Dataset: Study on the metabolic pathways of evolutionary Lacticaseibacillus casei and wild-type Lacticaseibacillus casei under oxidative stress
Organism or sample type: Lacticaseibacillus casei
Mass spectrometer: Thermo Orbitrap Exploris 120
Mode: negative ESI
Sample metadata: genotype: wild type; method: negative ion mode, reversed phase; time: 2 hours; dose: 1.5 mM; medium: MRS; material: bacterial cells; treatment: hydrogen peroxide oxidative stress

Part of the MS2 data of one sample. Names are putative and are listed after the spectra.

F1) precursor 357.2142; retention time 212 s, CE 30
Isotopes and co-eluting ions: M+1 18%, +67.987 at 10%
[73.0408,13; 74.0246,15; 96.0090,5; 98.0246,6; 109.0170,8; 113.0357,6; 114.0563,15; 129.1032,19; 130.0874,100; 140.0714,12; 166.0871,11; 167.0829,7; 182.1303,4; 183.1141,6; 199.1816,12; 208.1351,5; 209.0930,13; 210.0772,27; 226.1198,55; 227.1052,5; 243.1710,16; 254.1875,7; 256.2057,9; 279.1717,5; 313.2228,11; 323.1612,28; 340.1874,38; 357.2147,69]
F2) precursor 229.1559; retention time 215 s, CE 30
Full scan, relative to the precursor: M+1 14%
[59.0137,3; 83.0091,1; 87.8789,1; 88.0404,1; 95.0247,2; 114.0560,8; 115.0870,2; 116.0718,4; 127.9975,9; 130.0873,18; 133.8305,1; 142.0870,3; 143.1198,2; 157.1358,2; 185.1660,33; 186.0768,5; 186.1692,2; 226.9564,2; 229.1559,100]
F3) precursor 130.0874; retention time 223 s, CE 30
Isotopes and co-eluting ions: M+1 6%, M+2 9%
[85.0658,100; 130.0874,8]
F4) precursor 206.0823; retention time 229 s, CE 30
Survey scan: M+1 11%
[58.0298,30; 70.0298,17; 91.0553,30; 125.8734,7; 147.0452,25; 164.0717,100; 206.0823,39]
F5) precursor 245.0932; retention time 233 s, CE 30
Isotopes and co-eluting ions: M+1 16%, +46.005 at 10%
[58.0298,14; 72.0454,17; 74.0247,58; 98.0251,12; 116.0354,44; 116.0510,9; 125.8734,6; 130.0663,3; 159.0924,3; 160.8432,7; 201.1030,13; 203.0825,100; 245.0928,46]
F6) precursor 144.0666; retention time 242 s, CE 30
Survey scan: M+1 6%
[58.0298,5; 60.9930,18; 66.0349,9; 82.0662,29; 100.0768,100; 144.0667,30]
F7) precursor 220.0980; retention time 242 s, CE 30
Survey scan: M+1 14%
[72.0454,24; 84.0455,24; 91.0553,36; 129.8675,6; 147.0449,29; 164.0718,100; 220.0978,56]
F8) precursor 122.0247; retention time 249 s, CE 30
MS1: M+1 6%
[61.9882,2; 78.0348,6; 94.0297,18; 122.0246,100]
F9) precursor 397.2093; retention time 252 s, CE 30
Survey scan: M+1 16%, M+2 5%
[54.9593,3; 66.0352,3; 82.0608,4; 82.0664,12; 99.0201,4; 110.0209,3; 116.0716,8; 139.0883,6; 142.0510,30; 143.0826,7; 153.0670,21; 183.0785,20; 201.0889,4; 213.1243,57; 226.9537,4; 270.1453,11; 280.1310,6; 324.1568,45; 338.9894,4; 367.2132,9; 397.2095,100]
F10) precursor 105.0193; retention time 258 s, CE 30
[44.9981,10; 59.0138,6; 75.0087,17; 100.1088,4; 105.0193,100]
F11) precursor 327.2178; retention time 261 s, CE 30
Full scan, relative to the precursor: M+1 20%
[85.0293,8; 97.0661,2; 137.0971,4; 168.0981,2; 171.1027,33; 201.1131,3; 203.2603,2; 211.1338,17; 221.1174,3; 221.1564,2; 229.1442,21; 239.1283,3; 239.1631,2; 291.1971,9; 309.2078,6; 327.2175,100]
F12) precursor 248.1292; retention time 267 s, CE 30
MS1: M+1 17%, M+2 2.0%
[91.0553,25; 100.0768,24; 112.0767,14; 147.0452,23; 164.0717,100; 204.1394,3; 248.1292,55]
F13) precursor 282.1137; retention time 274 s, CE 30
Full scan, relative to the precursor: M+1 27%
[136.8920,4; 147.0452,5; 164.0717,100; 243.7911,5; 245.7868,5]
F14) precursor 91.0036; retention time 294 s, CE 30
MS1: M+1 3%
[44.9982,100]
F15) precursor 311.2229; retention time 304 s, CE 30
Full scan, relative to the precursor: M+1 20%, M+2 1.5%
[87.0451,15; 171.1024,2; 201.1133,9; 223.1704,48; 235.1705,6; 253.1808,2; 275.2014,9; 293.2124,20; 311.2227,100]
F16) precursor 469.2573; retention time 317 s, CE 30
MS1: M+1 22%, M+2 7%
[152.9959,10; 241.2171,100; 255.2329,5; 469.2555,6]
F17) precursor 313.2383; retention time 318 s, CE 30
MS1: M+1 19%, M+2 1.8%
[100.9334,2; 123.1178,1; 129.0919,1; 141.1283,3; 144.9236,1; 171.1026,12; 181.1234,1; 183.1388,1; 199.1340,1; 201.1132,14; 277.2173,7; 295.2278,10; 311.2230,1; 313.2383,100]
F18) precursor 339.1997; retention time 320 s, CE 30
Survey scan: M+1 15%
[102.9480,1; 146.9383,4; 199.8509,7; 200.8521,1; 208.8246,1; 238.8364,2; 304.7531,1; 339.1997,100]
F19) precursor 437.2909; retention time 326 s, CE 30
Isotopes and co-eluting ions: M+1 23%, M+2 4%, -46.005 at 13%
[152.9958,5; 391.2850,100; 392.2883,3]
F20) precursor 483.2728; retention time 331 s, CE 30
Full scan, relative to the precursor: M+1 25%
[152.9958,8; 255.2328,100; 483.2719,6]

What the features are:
F1 (357.2142): C16H29N4O5-; most likely C16H30N4O5 as [M-H]-. No structure assigned.
Fragment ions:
- 73.0408 = C2H5N2O-
- 74.0246 = C2H4NO2-
- 96.0090 = C4H2NO2-
- 98.0246 = C4H4NO2-
- 113.0357 = C4H5N2O2-
- 114.0563 = C5H8NO2-
- 129.1032 = C6H13N2O-
- 130.0874 = C6H12NO2-
- 140.0714 = C7H10NO2-
- 166.0871 = C9H12NO2-
- 167.0829 = C8H11N2O2-
- 182.1303 = C9H16N3O-
- 183.1141 = C9H15N2O2-
- 199.1816 = C11H23N2O-
- 208.1351 = C12H18NO2-
- 209.0930 = C10H13N2O3-
- 210.0772 = C10H12NO4-
- 226.1198 = C10H16N3O3-
- 243.1710 = C12H23N2O3-
- 254.1875 = C13H24N3O2-
- 279.1717 = C15H23N2O3-
- 340.1874 = C16H26N3O5-
- 357.2147 = precursor
F2 (229.1559): C11H21N2O3-; most likely C11H22N2O3 as [M-H]-. No structure assigned.
Fragment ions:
- 59.0137 = C2H3O2-
- 88.0404 = C3H6NO2-
- 95.0247 = C4H3N2O-
- 114.0560 = C5H8NO2-
- 115.0870 = C5H11N2O-
- 116.0718 = C5H10NO2-
- 130.0873 = C6H12NO2-
- 142.0870 = C7H12NO2-
- 143.1198 = C7H15N2O-
- 185.1660 = C10H21N2O-
- 229.1559 = precursor
Ranked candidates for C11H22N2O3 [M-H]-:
- 24% Valylleucine, CC(C)CC(NC(=O)C(N)C(C)C)C(=O)O
- 16% ValylIsoleucine, CCC(C)C(NC(=O)C(N)C(C)C)C(=O)O
- 60% not listed
F3 (130.0874): C6H12NO2-; most likely C6H13NO2 as [M-H]-. No structure assigned.
Fragment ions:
- 85.0658 = C5H9O-
- 130.0874 = precursor
Ranked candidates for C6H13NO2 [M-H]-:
- 12% 2-hydroxy-3-methylpentanamide, CCC(C)C(O)C(N)=O
- 11% 2-hydroxy-4-methylpentanamide, CC(C)CC(O)C(N)=O
- 4% 2-hydroxyhexanamide, CCCCC(O)C(N)=O
- 4% 2-hydroxy-2,3-dimethylbutanamide, CC(C)C(C)(O)C(N)=O
- 69% not listed
F4 (206.0823): [M-H]- of N-acetylphenylalanine (C11H13NO3); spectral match. CC(=O)NC(Cc1ccccc1)C(=O)O.
Fragment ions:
- 58.0298 = C2H4NO-
- 70.0298 = C3H4NO-
- 91.0553 = C7H7-
- 147.0452 = C9H7O2-
- 164.0717 = C9H10NO2-
- 206.0823 = precursor
F5 (245.0932): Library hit: N-Acetyltryptophan; C13H14N2O3; [M-H]-; CC(O)=NC(Cc1c[nH]c2ccccc12)C(=O)O. Stereochemistry is not determined.
Fragment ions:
- 58.0298 = C2H4NO-
- 72.0454 = C3H6NO-
- 74.0247 = C2H4NO2- glycinate
- 98.0251 = C4H4NO2-
- 116.0354 = C4H6NO3-
- 130.0663 = C9H8N-
- 159.0924 = C10H11N2-
- 201.1030 = C12H13N2O-
- 203.0825 = C11H11N2O2-
- 245.0928 = precursor
F6 (144.0666): C6H10NO3-; most likely C6H11NO3 as [M-H]-. No structure assigned.
Fragment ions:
- 58.0298 = C2H4NO-
- 60.9930 = CHO3-
- 66.0349 = C4H4N-
- 82.0662 = C5H8N-
- 100.0768 = C5H10NO-
- 144.0667 = precursor
Ranked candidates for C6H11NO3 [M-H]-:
- 37% 2-(hydroxyimino)isohexanoic acid, CC(C)CC(=NO)C(=O)O
- 63% not listed
F7 (220.0980): Best structure, with high confidence: 3-phenyl-2-(propanoylamino)propanoic acid, CCC(=O)NC(Cc1ccccc1)C(=O)O (C12H15NO3, [M-H]-).
Fragment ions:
- 72.0454 = C3H6NO-
- 84.0455 = C4H6NO-
- 91.0553 = C7H7-
- 147.0449 = C9H7O2-
- 164.0718 = C9H10NO2-
- 220.0978 = precursor
Ranked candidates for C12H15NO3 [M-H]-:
- 93% 3-phenyl-2-(propanoylamino)propanoic acid, CCC(=O)NC(Cc1ccccc1)C(=O)O
- 7% not listed
F8 (122.0247): Ion formula C6H4NO2-; adduct and structure open.
Fragment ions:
- 78.0348 = C5H4N-
- 94.0297 = C5H4NO-
- 122.0246 = precursor
F9 (397.2093): Ion formula C18H29N4O6-; adduct and structure open.
Fragment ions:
- 66.0352 = C4H4N-
- 82.0664 = C5H8N-
- 99.0201 = C3H3N2O2-
- 116.0716 = C5H10NO2-
- 139.0883 = C7H11N2O-
- 142.0510 = C6H8NO3-
- 143.0826 = C6H11N2O2-
- 153.0670 = C7H9N2O2-
- 183.0785 = C8H11N2O3-
- 201.0889 = C8H13N2O4-
- 213.1243 = C10H17N2O3-
- 270.1453 = C12H20N3O4-
- 280.1310 = C13H18N3O4-
- 324.1568 = C15H22N3O5-
- 397.2095 = precursor
F10 (105.0193): Ion formula C3H5O4-; adduct and structure open. Class: Organooxygen compounds.
Fragment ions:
- 44.9981 = CHO2-
- 59.0138 = C2H3O2-
- 75.0087 = C2H3O3-
- 105.0193 = precursor
F11 (327.2178): Tentative: FA 18:2;O3 (C18H32O5, [M-H]-).
Fragment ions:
- 85.0293 = C4H5O2-
- 97.0661 = C6H9O-
- 137.0971 = C9H13O-
- 171.1027 = C9H15O3-
- 211.1338 = C12H19O3-
- 229.1442 = C12H21O4-
- 239.1283 = C13H19O4-
- 291.1971 = C18H27O3-
- 327.2175 = precursor
F12 (248.1292): C14H19NO3, seen as [M-H]-. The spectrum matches 2-pentanamido-3-phenylpropanoic acid, CCCCC(=O)NC(Cc1ccccc1)C(=O)O (MSI level 2). Stereochemistry is not determined.
Fragment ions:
- 91.0553 = C7H7-
- 100.0768 = C5H10NO-
- 112.0767 = C6H10NO-
- 147.0452 = C9H7O2-
- 164.0717 = C9H10NO2-
- 248.1292 = precursor
F13 (282.1137): Best structure, with high confidence: O=C(Cc1ccccc1)NC(Cc1ccccc1)C(=O)O (C17H17NO3, [M-H]-).
Fragment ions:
- 147.0452 = C9H7O2-
- 164.0717 = C9H10NO2-
Ranked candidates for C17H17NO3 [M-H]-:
- 93% O=C(Cc1ccccc1)NC(Cc1ccccc1)C(=O)O
- 7% not listed
F14 (91.0036): Ion formula C2H3O4-; adduct and structure open.
Fragment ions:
- 44.9982 = CHO2-
F15 (311.2229): Ion formula C18H31O4-; adduct and structure open.
Fragment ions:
- 87.0451 = C4H7O2-
- 171.1024 = C9H15O3-
- 201.1133 = C10H17O4-
- 223.1704 = C14H23O2-
- 235.1705 = C15H23O2-
- 275.2014 = C18H27O2-
- 293.2124 = C18H29O3-
- 311.2227 = precursor
F16 (469.2573): Level 3: LPG 15:0 | C21H43O9P | [M-H]-. Branching and the place of the chain on the backbone are not determined.
Fragment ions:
- 152.9959 = C3H6O5P-
- 241.2171 = C15H29O2-
- 469.2555 = precursor
F17 (313.2383): Ion formula C18H33O4-; adduct and structure open. Class: Fatty Acyls.
Fragment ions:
- 129.0919 = C7H13O2-
- 141.1283 = C9H17O-
- 171.1026 = C9H15O3-
- 183.1388 = C11H19O2-
- 199.1340 = C11H19O3-
- 201.1132 = C10H17O4-
- 277.2173 = C18H29O2-
- 295.2278 = C18H31O3-
- 313.2383 = precursor
F18 (339.1997): Unknown.
F19 (437.2909): Ion formula C25H41O6-; adduct and structure open.
Fragment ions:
- 391.2850 = C24H39O4-
F20 (483.2728): lysophosphatidylglycerol; LPG 16:0; C22H45O9P; [M-H]-. Branching and the place of the chain on the backbone are not determined.
Fragment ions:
- 152.9958 = C3H6O5P-
- 255.2328 = C16H31O2-
- 483.2719 = precursor
